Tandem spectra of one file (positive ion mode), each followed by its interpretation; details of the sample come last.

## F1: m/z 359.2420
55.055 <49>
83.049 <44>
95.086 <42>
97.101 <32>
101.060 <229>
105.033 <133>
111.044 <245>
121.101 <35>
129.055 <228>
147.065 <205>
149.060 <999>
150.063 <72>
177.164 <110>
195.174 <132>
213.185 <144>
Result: C19H35O6+; most likely C19H34O6 as [M+H]+. No structure assigned. Elutes at 6.0 min.

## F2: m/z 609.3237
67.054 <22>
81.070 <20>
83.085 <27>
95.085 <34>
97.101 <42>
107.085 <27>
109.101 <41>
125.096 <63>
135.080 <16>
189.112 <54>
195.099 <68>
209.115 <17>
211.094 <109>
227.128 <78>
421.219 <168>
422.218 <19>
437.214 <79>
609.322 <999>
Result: C30H50NaO11+; most likely C30H50O11 as [M+Na]+. No structure assigned. Likely class: Glycerolipids. Another ion of the same compound would help confirm this. Elutes at 6.1 min.

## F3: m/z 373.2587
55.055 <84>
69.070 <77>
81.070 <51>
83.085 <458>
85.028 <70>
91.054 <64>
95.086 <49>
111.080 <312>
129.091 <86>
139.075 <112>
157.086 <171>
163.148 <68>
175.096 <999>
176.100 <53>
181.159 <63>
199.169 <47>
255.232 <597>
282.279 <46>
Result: C20H37O6+; most likely C20H36O6 as [M+H]+. No structure assigned. Likely class: Fatty Acyls. Elutes at 6.2 min.
Candidates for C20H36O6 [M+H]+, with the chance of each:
- O=C(O)CCCCCCCCCCCOC(=O)CCCCCCC(=O)O (in silico), p=9%
- CCCCCCCCCCC(OC(=O)CCCCCCC(=O)O)C(=O)O (in silico), p=3%
- not listed, p=88%

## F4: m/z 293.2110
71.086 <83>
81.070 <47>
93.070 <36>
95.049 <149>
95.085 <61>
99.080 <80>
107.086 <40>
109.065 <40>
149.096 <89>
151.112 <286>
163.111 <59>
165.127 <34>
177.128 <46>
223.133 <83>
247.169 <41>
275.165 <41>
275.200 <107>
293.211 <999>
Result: Composition C18H29O3+; not identified further. Elutes at 6.2 min.

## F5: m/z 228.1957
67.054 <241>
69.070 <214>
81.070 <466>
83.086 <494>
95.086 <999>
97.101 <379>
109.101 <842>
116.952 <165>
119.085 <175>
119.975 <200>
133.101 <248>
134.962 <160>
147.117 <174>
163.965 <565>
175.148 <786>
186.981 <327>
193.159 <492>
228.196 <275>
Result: Composition C13H26NO2+; not identified further. Elutes at 6.2 min.

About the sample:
Source given for the study: built environment
Acquired on: Q Exactive
Study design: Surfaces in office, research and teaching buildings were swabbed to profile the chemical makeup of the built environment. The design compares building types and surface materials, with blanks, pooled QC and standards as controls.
This injection: extract: 50% ethanol; setting: research building; method: C18 positive ESI Q Exactive Plus; material: metal surface swab; surface location: building_door_handle
Title: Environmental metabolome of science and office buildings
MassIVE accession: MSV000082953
